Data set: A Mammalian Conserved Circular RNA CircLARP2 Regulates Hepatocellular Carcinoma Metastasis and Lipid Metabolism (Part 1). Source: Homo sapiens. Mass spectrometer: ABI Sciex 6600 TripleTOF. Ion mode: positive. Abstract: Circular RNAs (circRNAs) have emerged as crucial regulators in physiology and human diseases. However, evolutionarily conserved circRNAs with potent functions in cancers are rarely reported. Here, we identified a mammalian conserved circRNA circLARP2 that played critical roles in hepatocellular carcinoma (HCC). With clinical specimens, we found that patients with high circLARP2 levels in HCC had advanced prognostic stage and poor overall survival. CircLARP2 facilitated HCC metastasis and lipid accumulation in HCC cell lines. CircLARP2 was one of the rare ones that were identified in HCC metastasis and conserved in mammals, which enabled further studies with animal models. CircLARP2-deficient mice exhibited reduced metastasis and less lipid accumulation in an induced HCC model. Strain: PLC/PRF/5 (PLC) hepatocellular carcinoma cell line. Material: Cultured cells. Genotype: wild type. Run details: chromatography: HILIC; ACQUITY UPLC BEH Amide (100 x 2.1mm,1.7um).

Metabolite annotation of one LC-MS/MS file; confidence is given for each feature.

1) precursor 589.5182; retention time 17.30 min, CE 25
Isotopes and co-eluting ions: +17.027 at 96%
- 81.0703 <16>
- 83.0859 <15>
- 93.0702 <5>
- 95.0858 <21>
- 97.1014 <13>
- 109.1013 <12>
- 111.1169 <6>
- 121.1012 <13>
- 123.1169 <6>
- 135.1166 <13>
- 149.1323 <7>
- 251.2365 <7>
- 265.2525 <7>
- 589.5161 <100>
Ion formula C38H69O4+; adduct and structure open. Class: Glycerolipids.
Annotated peaks: 589.5161 = precursor; 265.2525 = C18H33O+; 251.2365 = C17H31O+; 149.1323 = C11H17+; 135.1166 = C10H15+; 123.1169 = C9H15+; 121.1012 = C9H13+; 111.1169 = C8H15+; 109.1013 = C8H13+; 97.1014 = C7H13+; 95.0858 = C7H11+; 93.0702 = C7H9+; 83.0859 = C6H11+; 81.0703 = C6H9+

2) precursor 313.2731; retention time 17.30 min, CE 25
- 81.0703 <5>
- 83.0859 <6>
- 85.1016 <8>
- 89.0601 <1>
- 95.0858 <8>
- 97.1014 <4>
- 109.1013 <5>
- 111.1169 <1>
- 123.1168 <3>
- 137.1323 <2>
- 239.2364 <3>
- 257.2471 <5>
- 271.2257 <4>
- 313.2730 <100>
Ion formula C19H37O3+; adduct and structure open. Possibly formed in the source.
Annotated peaks: 313.2730 = precursor; 257.2471 = C16H33O2+ (loss of C3H4O); 239.2364 = C16H31O+ (loss of C3H6O2); 137.1323 = C10H17+ (loss of C9H20O3); 123.1168 = C9H15+ (loss of C10H22O3); 111.1169 = C8H15+; 109.1013 = C8H13+; 97.1014 = C7H13+; 95.0858 = C7H11+; 85.1016 = C6H13+; 83.0859 = C6H11+; 81.0703 = C6H9+

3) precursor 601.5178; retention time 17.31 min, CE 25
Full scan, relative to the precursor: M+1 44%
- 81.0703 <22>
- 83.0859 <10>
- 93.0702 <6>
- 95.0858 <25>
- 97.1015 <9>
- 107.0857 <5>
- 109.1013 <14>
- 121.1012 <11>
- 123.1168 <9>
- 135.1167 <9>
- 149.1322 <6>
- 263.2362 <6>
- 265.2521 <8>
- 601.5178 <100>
Ion formula C39H69O4+; adduct and structure open. Class: Glycerolipids.
Annotated peaks: 601.5178 = precursor; 265.2521 = C18H33O+; 263.2362 = C18H31O+; 149.1322 = C11H17+; 135.1167 = C10H15+; 123.1168 = C9H15+; 121.1012 = C9H13+; 109.1013 = C8H13+; 107.0857 = C8H11+; 97.1015 = C7H13+; 95.0858 = C7H11+; 93.0702 = C7H9+; 83.0859 = C6H11+; 81.0703 = C6H9+

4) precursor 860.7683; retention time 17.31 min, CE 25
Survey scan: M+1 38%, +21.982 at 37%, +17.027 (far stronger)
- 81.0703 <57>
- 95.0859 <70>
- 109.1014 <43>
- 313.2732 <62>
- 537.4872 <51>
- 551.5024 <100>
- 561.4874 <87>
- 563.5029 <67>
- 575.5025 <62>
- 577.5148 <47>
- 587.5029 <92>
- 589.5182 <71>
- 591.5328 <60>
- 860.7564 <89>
[M+NH4]+ of TG 51:3, C54H98O6 (rule-based lipid annotation). Only the total of carbons and double bonds is known.
Annotated peaks: 589.5182 = C38H69O4+; 587.5029 = C38H67O4+; 575.5025 = C37H67O4+; 563.5029 = C36H67O4+; 561.4874 = C36H65O4+; 551.5024 = C35H67O4+; 537.4872 = C34H65O4+; 313.2732 = C19H37O3+; 109.1014 = C8H13+; 95.0859 = C7H11+; 81.0703 = C6H9+

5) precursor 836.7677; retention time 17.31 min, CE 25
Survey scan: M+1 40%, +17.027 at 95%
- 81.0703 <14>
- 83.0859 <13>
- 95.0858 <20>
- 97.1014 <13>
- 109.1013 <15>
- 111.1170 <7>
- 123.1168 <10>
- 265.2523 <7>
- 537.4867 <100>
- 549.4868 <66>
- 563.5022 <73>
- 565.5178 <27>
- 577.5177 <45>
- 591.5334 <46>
Level 3: TG 49:1 | C52H98O6 | [M+NH4]+. Sum composition; the individual chains are not resolved.
Annotated peaks: 591.5334 = C38H71O4+; 577.5177 = C37H69O4+; 565.5178 = C36H69O4+; 563.5022 = C36H67O4+; 549.4868 = C35H65O4+; 537.4867 = C34H65O4+; 265.2523 = C18H33O+; 123.1168 = C9H15+; 111.1170 = C8H15+; 109.1013 = C8H13+; 97.1014 = C7H13+; 95.0858 = C7H11+; 83.0859 = C6H11+; 81.0703 = C6H9+

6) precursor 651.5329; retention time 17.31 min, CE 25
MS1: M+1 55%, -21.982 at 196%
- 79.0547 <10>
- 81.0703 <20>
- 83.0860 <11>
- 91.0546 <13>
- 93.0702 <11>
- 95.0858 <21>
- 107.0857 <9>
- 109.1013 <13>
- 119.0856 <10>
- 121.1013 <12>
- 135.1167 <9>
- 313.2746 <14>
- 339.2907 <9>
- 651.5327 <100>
Best ion formula, uncertain: C43H71O4+.
Annotated peaks: 651.5327 = precursor; 339.2907 = C21H39O3+; 313.2746 = C19H37O3+; 135.1167 = C10H15+; 121.1013 = C9H13+; 119.0856 = C9H11+; 109.1013 = C8H13+; 107.0857 = C8H11+; 95.0858 = C7H11+; 93.0702 = C7H9+; 91.0546 = C7H7+; 83.0860 = C6H11+; 81.0703 = C6H9+; 79.0547 = C6H7+

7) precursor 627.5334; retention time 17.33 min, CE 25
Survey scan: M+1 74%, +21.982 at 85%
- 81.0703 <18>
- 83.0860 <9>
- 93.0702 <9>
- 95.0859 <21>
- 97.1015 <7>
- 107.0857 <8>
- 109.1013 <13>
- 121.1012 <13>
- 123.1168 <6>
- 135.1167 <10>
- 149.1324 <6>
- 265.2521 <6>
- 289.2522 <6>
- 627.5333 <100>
Ion formula C41H71O4+; adduct and structure open. Class: Glycerolipids.
Annotated peaks: 627.5333 = precursor; 289.2522 = C20H33O+; 265.2521 = C18H33O+; 149.1324 = C11H17+; 135.1167 = C10H15+; 123.1168 = C9H15+; 121.1012 = C9H13+; 109.1013 = C8H13+; 107.0857 = C8H11+; 97.1015 = C7H13+; 95.0859 = C7H11+; 93.0702 = C7H9+; 83.0860 = C6H11+; 81.0703 = C6H9+

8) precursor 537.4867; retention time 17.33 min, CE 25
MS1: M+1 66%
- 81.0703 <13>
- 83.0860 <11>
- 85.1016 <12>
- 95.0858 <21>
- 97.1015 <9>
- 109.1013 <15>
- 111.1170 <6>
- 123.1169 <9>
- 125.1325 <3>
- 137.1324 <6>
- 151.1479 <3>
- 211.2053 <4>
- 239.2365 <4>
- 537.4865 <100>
Formula only (level 4): ion C34H65O4+; adduct uncertain. Co-elutes with 4, which gives this ion as a fragment: possibly formed in the source.
Annotated peaks: 537.4865 = precursor; 239.2365 = C16H31O+; 211.2053 = C14H27O+; 151.1479 = C11H19+; 137.1324 = C10H17+; 125.1325 = C9H17+; 123.1169 = C9H15+; 111.1170 = C8H15+; 109.1013 = C8H13+; 97.1015 = C7H13+; 95.0858 = C7H11+; 85.1016 = C6H13+; 83.0860 = C6H11+; 81.0703 = C6H9+
